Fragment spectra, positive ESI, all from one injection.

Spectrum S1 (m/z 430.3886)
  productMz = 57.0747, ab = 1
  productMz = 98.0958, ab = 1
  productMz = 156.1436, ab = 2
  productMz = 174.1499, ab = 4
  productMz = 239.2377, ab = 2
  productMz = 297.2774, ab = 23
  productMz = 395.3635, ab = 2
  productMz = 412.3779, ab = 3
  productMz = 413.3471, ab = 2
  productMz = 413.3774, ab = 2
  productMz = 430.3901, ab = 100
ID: Main product ions: 412.3779 C25H50NO3+, 297.2774 C19H37O2+, 239.2377 C16H31O+, 174.1499 C9H20NO2+, 98.0958 C6H12N+. C25H52NO4+; most likely C25H51NO4 as [M+H]+. No structure assigned. Class: Fatty Acyls. Estimated probability 0.92. Elutes at 239 s.
Possible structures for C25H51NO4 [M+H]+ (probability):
- CCCCCCCCCCCCCCCC(=O)OC(C)CN(CC(C)O)CC(C)O (in silico) 0.17
- not listed 0.83

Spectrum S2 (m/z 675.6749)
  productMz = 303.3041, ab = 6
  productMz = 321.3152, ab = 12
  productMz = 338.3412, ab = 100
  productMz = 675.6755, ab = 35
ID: Composition C44H87N2O2+; not identified further. Class: Fatty Acyls. Estimated probability 0.98. Elutes at 268 s.

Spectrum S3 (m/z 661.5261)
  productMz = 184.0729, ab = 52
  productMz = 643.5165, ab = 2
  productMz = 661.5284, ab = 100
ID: Lipid: SM 31:1;O2 (C36H73N2O6P, [M+H]+). Elutes at 279 s.

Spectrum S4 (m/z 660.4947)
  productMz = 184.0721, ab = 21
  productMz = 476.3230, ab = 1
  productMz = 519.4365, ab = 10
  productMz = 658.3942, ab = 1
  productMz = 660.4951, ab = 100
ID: Composition C36H71NO7P+; not identified further. Class: Glycerophospholipids. Estimated probability 0.95. Elutes at 297 s.

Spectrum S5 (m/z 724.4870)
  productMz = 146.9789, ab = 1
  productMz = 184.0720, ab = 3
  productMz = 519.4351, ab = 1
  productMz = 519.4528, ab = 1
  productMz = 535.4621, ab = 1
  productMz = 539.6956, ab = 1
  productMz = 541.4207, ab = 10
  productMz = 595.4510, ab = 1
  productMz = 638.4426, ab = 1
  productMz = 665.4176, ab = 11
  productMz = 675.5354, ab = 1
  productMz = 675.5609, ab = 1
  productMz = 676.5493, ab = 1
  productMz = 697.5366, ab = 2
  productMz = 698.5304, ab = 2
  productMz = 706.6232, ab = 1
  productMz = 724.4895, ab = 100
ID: C38H72NNaO8P+; most likely C38H72NO8P as [M+Na]+. No structure assigned. Class: Glycerophospholipids. Estimated probability 0.95. Elutes at 301 s.

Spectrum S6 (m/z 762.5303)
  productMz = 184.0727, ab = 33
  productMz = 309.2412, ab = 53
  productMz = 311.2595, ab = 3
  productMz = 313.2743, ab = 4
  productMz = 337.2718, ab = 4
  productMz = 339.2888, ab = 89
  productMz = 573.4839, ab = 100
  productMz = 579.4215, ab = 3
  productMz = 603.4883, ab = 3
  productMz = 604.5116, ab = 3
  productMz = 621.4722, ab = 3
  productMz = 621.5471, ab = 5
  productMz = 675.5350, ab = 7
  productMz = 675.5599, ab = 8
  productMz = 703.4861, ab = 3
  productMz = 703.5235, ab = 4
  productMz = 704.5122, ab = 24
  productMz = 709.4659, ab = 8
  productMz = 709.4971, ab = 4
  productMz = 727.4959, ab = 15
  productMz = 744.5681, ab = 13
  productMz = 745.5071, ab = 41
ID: Peaks explained: 675.5350 C38H76O7P+, 621.5471 C39H73O5+, 573.4839 C37H65O4+, 339.2888 C21H39O3+, 309.2412 C19H33O3+, 184.0727 C5H15NO4P+. Composition C40H77NO10P+; not identified further. Class: Glycerophospholipids. Estimated probability 0.98. Elutes at 301 s.

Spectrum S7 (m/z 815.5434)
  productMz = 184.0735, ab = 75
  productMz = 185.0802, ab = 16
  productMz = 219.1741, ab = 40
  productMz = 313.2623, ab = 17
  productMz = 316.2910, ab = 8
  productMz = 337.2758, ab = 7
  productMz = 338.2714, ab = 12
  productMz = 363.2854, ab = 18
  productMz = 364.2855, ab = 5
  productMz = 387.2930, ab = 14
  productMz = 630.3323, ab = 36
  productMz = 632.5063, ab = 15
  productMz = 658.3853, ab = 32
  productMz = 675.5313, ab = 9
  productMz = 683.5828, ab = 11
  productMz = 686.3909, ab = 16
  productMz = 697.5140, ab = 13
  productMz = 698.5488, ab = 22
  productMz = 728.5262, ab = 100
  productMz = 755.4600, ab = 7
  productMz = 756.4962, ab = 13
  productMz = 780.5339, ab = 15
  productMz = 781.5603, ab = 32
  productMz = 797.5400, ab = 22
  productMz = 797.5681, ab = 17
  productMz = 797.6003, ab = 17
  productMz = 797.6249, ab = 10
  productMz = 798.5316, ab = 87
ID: No annotation. Elutes at 303 s.

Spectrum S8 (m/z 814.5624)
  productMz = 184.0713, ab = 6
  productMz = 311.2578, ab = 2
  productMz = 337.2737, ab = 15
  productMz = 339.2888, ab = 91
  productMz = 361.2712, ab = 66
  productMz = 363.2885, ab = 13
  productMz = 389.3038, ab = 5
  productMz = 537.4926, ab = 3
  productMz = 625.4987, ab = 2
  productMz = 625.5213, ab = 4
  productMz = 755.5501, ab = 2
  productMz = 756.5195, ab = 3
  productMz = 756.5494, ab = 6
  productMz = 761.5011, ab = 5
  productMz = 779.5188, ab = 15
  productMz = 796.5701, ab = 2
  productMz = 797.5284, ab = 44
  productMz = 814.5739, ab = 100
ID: Peaks explained: 797.5284 C44H78O10P+, 339.2888 C21H39O3+, 337.2737 C21H37O3+. C44H81NO10P+; most likely C44H77O10P as [M+NH4]+. No structure assigned. Class: Glycerophospholipids. Estimated probability 0.98. Elutes at 319 s.

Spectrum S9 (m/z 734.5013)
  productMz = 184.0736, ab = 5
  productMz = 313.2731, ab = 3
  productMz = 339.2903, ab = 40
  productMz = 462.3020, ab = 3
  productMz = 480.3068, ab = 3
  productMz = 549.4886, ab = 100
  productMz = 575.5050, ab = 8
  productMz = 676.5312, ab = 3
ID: Composition C38H73NO10P+; not identified further. Class: Glycerophospholipids. Estimated probability 1.00. Elutes at 321 s.

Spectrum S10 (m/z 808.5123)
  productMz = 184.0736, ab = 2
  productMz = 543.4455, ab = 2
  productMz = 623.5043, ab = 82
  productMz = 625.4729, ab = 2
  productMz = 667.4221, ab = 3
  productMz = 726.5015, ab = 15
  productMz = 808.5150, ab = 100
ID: Lipid: PS 38:6 (C44H74NO10P, [M+H]+). Elutes at 321 s.

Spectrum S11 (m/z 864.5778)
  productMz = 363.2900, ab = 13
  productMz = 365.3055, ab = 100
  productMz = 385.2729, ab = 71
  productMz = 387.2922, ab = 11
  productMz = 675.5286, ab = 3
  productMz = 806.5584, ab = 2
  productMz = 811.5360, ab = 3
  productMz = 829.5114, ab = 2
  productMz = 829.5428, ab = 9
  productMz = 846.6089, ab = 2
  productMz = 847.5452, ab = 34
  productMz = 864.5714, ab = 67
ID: Peaks explained: 847.5452 C48H80O10P+, 829.5428 C48H78O9P+, 365.3055 C23H41O3+, 363.2900 C23H39O3+. Tentative composition C48H83NO10P+. Elutes at 322 s.

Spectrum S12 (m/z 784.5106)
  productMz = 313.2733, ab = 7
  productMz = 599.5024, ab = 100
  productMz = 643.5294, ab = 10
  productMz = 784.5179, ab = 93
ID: Fragments are those of a phosphatidylserine. Mass fits PS 36:4, C42H74NO10P, as [M+H]+. Only the total of carbons and double bonds is known. Elutes at 326 s.

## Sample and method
Organism: Homo sapiens
Study design: Huh-7 (HuH-7 Lok) hepatoma cells with stable overexpression or shRNA knockdown of NAFLD-associated genes (GCKR, PPP1R3B, TM6SF2) were lipid-starved and loaded with oleic acid. Untargeted lipidomics compares each modified line with its vector or non-targeting control.
Time: 24 h
Medium: delipidated serum DMEM
Material: cultured hepatoma cells
Treatment: oleic acid 200 uM
Genotype: empty vector control
Strain: HuH-7 Lok
Method: positive mode QTOF lipidomics
Dataset: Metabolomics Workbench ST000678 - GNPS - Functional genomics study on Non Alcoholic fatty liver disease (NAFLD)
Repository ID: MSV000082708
